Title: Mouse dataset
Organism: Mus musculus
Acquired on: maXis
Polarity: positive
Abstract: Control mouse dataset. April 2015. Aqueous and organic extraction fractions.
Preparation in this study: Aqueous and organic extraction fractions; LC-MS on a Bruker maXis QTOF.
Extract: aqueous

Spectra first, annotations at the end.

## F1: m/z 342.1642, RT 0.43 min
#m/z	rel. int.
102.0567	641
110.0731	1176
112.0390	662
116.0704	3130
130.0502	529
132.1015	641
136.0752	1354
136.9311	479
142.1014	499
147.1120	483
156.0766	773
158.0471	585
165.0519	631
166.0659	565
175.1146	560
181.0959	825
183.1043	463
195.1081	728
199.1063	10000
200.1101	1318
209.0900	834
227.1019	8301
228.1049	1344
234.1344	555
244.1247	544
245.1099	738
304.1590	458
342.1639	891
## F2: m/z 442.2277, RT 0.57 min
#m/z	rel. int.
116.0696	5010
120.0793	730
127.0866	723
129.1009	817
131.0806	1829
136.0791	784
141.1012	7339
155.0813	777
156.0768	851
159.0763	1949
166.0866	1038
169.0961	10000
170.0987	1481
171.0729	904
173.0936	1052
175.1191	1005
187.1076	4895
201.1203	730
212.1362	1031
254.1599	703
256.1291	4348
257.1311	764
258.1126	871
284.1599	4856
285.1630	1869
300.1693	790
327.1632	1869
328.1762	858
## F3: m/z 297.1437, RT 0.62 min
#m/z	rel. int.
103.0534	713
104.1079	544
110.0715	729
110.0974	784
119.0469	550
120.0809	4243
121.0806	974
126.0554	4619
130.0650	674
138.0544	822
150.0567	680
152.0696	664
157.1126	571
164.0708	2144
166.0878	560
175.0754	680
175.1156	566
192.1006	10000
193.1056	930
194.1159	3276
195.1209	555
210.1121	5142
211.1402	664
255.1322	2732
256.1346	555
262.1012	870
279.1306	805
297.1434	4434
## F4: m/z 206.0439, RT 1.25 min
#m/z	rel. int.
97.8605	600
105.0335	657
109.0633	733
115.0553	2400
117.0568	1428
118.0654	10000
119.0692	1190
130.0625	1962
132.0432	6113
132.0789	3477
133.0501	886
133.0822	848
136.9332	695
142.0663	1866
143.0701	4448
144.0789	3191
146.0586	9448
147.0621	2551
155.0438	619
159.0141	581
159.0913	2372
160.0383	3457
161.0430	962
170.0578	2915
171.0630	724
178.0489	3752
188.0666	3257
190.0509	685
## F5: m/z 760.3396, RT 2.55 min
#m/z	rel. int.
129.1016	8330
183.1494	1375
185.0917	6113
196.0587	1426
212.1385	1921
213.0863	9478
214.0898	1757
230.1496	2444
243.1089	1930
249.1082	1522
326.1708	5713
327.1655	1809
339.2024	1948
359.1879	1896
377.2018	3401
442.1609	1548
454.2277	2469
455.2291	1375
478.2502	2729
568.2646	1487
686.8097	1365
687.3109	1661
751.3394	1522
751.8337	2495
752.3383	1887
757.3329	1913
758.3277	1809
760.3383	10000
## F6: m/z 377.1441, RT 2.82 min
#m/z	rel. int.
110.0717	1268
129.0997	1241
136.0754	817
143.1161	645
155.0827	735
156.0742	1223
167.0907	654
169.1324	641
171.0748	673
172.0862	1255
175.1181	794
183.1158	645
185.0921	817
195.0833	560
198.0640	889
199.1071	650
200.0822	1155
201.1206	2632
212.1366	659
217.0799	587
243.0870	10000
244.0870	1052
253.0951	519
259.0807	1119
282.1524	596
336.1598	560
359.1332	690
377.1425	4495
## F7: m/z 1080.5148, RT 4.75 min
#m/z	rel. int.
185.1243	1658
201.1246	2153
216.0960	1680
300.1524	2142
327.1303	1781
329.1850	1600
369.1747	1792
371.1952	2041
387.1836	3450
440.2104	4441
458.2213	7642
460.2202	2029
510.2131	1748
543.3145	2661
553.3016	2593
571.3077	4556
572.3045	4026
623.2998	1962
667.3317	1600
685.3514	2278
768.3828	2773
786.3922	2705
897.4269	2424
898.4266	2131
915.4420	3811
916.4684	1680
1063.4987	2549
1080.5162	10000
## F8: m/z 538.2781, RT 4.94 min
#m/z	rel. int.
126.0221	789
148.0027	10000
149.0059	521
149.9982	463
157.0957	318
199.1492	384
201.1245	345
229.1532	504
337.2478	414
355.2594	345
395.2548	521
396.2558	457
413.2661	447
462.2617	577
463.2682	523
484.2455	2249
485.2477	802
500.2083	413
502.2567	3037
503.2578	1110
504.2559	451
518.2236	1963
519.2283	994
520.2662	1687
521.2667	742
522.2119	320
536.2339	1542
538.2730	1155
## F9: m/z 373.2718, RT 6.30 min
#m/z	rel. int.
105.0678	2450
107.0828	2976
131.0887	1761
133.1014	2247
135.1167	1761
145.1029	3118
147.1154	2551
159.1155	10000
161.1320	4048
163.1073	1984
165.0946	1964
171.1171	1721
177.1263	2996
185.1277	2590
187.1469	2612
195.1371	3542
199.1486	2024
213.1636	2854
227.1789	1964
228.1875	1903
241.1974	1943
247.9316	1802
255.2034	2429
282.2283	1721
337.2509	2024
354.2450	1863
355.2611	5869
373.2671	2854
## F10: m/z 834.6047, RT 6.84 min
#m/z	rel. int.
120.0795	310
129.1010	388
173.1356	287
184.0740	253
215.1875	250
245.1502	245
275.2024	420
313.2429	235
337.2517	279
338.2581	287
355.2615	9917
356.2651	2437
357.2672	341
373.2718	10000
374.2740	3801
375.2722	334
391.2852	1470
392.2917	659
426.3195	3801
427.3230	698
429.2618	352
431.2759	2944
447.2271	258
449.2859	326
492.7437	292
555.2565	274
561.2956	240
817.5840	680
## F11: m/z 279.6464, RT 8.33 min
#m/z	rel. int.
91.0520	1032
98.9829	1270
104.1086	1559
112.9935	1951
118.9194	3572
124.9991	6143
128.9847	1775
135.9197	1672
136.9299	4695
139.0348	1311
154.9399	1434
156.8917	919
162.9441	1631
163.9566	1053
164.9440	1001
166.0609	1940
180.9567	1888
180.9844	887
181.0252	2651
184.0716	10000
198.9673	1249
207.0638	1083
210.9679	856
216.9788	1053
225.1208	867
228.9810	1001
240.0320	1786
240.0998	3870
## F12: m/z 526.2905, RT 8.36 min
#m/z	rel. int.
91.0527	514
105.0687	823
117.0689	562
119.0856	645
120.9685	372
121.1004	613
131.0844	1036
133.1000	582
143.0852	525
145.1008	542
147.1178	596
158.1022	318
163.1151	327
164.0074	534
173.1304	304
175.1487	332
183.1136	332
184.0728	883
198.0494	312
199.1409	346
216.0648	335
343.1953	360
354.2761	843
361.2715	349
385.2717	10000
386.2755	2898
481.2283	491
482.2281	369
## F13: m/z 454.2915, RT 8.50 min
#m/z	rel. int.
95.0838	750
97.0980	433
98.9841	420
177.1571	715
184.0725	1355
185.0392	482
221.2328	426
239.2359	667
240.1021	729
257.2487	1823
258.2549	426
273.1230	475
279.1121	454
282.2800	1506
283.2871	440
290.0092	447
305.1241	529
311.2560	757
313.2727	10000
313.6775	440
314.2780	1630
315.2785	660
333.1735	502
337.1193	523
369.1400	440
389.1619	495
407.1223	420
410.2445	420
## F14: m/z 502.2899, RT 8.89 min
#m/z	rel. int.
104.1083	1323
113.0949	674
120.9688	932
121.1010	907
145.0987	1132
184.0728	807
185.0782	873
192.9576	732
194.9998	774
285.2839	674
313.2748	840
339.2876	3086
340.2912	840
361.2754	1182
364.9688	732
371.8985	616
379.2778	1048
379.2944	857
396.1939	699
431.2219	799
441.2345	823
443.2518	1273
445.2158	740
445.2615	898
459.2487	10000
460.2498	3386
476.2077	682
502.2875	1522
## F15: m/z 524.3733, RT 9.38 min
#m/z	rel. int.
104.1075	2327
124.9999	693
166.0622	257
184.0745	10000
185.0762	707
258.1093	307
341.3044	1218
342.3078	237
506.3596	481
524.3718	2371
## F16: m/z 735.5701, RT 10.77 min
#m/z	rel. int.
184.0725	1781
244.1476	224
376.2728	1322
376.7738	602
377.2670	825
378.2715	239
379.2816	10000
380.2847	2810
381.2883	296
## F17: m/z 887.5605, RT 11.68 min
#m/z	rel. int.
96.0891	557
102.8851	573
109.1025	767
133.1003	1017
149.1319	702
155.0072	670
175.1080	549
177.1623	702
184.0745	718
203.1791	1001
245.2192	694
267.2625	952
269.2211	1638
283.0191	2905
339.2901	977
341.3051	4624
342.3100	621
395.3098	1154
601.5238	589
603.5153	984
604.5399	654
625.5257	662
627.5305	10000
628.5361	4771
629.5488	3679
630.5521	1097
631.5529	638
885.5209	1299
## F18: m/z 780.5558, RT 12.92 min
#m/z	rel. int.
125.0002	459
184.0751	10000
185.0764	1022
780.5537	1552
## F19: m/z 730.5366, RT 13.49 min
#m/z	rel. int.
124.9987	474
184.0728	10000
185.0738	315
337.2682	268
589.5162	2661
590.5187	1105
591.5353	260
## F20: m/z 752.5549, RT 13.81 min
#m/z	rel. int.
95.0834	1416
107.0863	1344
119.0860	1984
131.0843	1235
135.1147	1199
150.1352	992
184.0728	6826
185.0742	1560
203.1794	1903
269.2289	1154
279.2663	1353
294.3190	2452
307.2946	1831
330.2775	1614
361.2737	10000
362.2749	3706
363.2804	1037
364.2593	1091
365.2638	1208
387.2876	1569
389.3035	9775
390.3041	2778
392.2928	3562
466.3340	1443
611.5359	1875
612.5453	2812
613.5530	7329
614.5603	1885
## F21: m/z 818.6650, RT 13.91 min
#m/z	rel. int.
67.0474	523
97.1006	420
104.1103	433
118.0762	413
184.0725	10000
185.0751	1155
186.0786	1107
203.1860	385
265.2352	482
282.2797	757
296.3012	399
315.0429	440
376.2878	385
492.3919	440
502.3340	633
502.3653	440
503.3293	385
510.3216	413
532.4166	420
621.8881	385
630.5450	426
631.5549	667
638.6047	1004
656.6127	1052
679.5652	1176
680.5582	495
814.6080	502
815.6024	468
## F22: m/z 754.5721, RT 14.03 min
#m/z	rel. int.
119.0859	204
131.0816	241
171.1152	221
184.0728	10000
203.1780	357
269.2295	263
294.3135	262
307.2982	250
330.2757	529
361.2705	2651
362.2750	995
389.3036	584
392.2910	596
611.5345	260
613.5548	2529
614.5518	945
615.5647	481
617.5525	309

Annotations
F1 (342.1642): Ion C15H24N3O6+, likely [M+H]+ of C15H23N3O6; structure open.
Chance of each structure for C15H23N3O6 [M+H]+: Pro-Glu-Pro, O=C(O)CCC(NC(=O)C1CCCN1)C(=O)N1CCCC1C(=O)O: 0.24; not listed: 0.76
Peak assignments: 342.1639 precursor; 227.1019 C10H15N2O4+; 209.0900 C10H13N2O3+; 199.1063 C9H15N2O3+; 181.0959 C9H13N2O2+; 156.0766 C6H10N3O2+; 147.1120 C6H15N2O2+; 136.0752 C8H10NO+; 132.1015 C6H14NO2+; 130.0502 C5H8NO3+; 116.0704 C5H10NO2+; 112.0390 C5H6NO2+
F2 (442.2277): Ion C19H32N5O7+, likely [M+H]+ of C19H31N5O7; structure open.
Chance of each structure for C19H31N5O7 [M+H]+: CC(N)C(=O)NC(CO)C(=O)N1CCCC1C(=O)NC(C)C(=O)N1CCCC1C(=O)O (in silico): 0.11; CC(NC(=O)C1CCCN1C(=O)C(C)NC(=O)C(N)CO)C(=O)N1CCCC1C(=O)O (in silico): 0.06; not listed: 0.83
Peak assignments: 327.1632 C14H23N4O5+; 300.1693 C17H22N3O2+; 284.1599 C13H22N3O4+; 256.1291 C11H18N3O4+; 187.1076 C8H15N2O3+; 175.1191 C6H15N4O2+; 173.0936 C10H11N3+•; 169.0961 C8H13N2O2+; 166.0866 C9H12NO2+; 159.0763 C6H11N2O3+; 156.0768 C6H10N3O2+; 155.0813 C7H11N2O2+; 141.1012 C7H13N2O+; 131.0806 C5H11N2O2+; 129.1009 C6H13N2O+; 127.0866 C6H11N2O+; 120.0793 C8H10N+; 116.0696 C5H10NO2+
F3 (297.1437): Ion formula probably C14H21N2O5+.
Chance of each structure for C14H20N2O5 [M+H]+: CC(=O)NC(CCCCn1cc(O)c(=O)cc1C)C(=O)O (in silico): 0.09; CC(=O)NC(CCCCn1ccc(=O)c(O)c1C)C(=O)O (in silico): 0.04; not listed: 0.87
Peak assignments: 297.1434 precursor; 279.1306 C14H19N2O4+; 255.1322 C12H19N2O4+; 210.1121 C11H16NO3+; 194.1159 C11H16NO2+; 192.1006 C11H14NO2+; 175.0754 C11H11O2+; 164.0708 C9H10NO2+; 152.0696 C8H10NO2+; 138.0544 C7H8NO2+; 130.0650 C9H8N+; 126.0554 C6H8NO2+; 120.0809 C8H10N+; 103.0534 C8H7+
F4 (206.0439): Ion C10H8NO4+, likely [M+H]+ of C10H7NO4; structure open.
Chance of each structure for C10H7NO4 [M+H]+: xanthurenic acid, O=C(O)c1cc(O)c2cccc(O)c2n1: 0.23; 3-hydroxykynurenic acid, O=C(O)c1[nH]c2ccccc2c(=O)c1O: 0.03; not listed: 0.74
Peak assignments: 178.0489 C9H8NO3+; 160.0383 C9H6NO2+; 132.0432 C8H6NO+; 118.0654 C8H8N+; 117.0568 C8H7N+•; 105.0335 C7H5O+
F5 (760.3396): Not annotated.
F6 (377.1441): Riboflavin, Cc1cc2nc3c(=O)[nH]c(=O)nc-3n(CC(O)C(O)C(O)CO)c2cc1C or a close isomer (C17H20N4O6, [M+H]+). Likely class: Pteridines and derivatives.
Chance of each structure for C17H20N4O6 [M+H]+: Riboflavin, Cc1cc2nc3c(=O)[nH]c(=O)nc-3n(CC(O)C(O)C(O)CO)c2cc1C: 0.48; Cc1cc2nc(-c3nnco3)c(=O)n(CC(O)C(O)C(O)CO)c2cc1C: 0.10; Cc1cc2nc3[nH]c(=O)n(CC(O)C(O)C(O)CO)c(=O)c3nc2cc1C: 0.06; Cc1cc2nc3c(=O)[nH]c(=O)[nH]c3nc2cc1CCC(O)C(O)C(O)CO: 0.04; Cc1cc2nc3c(=O)n(O)c(=O)nc-3n(CC(O)C(O)CCO)c2cc1C (in silico): 0.04; not listed: 0.28
Peak assignments: 377.1425 precursor; 359.1332 C17H19N4O5+; 259.0807 C12H11N4O3+; 253.0951 C15H13N2O2+; 244.0870 C16H10N3+; 217.0799 C8H13N2O5+; 199.1071 C9H15N2O3+; 198.0640 C11H8N3O+; 185.0921 C8H13N2O3+; 183.1158 C14H15+; 175.1181 C6H15N4O2+; 172.0862 C10H10N3+; 171.0748 C7H11N2O3+; 169.1324 C9H17N2O+; 167.0907 C6H15O5+; 143.1161 C7H15N2O+; 136.0754 C8H10NO+; 110.0717 C5H8N3+
F7 (1080.5148): Unassigned.
F8 (538.2781): Composition C26H45NNaO7S+; not identified further. Likely class: Steroids and steroid derivatives.
Peak assignments: 538.2730 precursor; 520.2662 C26H43NNaO6S+; 462.2617 C24H41NNaO4S+; 396.2558 C22H38NO3S+; 337.2478 C22H34NaO+; 149.9982 C5H5NNaOS+; 126.0221 C2H8NO3S+
F9 (373.2718): Composition C24H37O3+; not identified further.
Peak assignments: 355.2611 C24H35O2+; 337.2509 C24H33O+; 228.1875 C17H24+•; 227.1789 C17H23+; 213.1636 C16H21+; 199.1486 C15H19+; 195.1371 C12H19O2+; 187.1469 C14H19+; 177.1263 C12H17O+; 171.1171 C13H15+; 161.1320 C12H17+; 159.1155 C12H15+; 147.1154 C11H15+; 135.1167 C10H15+; 133.1014 C10H13+
F10 (834.6047): Composition C48H84NO10+; not identified further.
Peak assignments: 817.5840 C48H81O10+; 431.2759 C26H39O5+; 426.3195 C24H44NO5+; 392.2917 C27H38NO+; 373.2718 C24H37O3+; 355.2615 C24H35O2+
F11 (279.6464): No annotation.
F12 (526.2905): Composition C27H45NO7P+; not identified further.
Peak assignments: 385.2717 C25H37O3+; 184.0728 C5H15NO4P+; 145.1008 C11H13+; 143.0852 C11H11+; 133.1000 C10H13+; 131.0844 C10H11+; 121.1004 C9H13+; 119.0856 C9H11+; 117.0689 C9H9+; 105.0687 C8H9+; 91.0527 C7H7+
F13 (454.2915): Composition C21H45NO7P+; not identified further.
Peak assignments: 313.2727 C19H37O3+; 311.2560 C19H35O3+; 282.2800 C18H36NO+; 239.2359 C16H31O+; 184.0725 C5H15NO4P+; 98.9841 H4O4P+
F14 (502.2899): Composition C23H46NNaO7P+; not identified further. Likely class: Glycerophospholipids.
Peak assignments: 502.2875 precursor; 459.2487 C21H41NaO7P+; 441.2345 C21H39NaO6P+; 379.2944 C20H44O4P+; 379.2778 C21H40NaO4+; 185.0782 C7H14NaO4+; 121.1010 C9H13+; 120.9688 C2H2O4P+; 113.0949 C7H13O+
F15 (524.3733): C26H54NO7P, seen as [M+H]+: LPC 18:0.
Peak assignments: 524.3718 precursor; 506.3596 C26H53NO6P+; 341.3044 C21H41O3+; 258.1093 C8H21NO6P+; 184.0745 C12H10NO+; 166.0622 C5H13NO3P+; 124.9999 C2H6O4P+; 104.1075 C5H14NO+
F16 (735.5701): Composition C42H80NaO8+; not identified further.
Peak assignments: 184.0725 C9H12O4+•
F17 (887.5605): Ion C47H84O13P+, likely [M+H]+ of C47H83O13P; structure open.
Peak assignments: 629.5488 C41H73O4+; 627.5305 C41H71O4+; 625.5257 C38H74O4P+; 603.5153 C35H71O7+; 341.3051 C21H41O3+; 339.2901 C21H39O3+; 283.0191 C8H12O9P+; 203.1791 C15H23+; 177.1623 C13H21+; 149.1319 C11H17+; 133.1003 C10H13+
F18 (780.5558): Ion C44H79NO8P+, likely [M+H]+ of C44H78NO8P; structure open. Likely class: Glycerophospholipids.
Peak assignments: 780.5537 precursor; 184.0751 C12H10NO+; 125.0002 C2H6O4P+
F19 (730.5366): Composition C40H77NO8P+; not identified further. Likely class: Glycerophospholipids.
Peak assignments: 589.5162 C38H69O4+; 184.0728 C5H15NO4P+; 124.9987 C2H6O4P+
F20 (752.5549): Composition C43H79NO7P+; not identified further.
Peak assignments: 613.5530 C41H73O3+; 612.5453 C37H75NO3P+; 611.5359 C41H71O3+; 389.3035 C25H41O3+; 387.2876 C25H39O3+; 361.2737 C23H37O3+; 330.2775 C22H36NO+; 279.2663 C19H35O+; 203.1794 C15H23+; 184.0728 C5H15NO4P+; 131.0843 C10H11+; 119.0860 C9H11+
F21 (818.6650): Lipid: PC 38:0 (C46H92NO8P, [M+H]+). Only the total of carbons and double bonds is known.
Peak assignments: 680.5582 C37H79NO7P+; 679.5652 C38H80O7P+; 656.6127 C40H82NO5+; 638.6047 C40H80NO4+; 502.3653 C27H53NO5P+; 282.2797 C18H36NO+; 184.0725 C5H15NO4P+; 97.1006 C7H13+
F22 (754.5721): Composition C43H81NO7P+; not identified further. Likely class: Glycerophospholipids.
Peak assignments: 613.5548 C41H73O3+; 389.3036 C25H41O3+; 361.2705 C23H37O3+; 184.0728 C5H15NO4P+
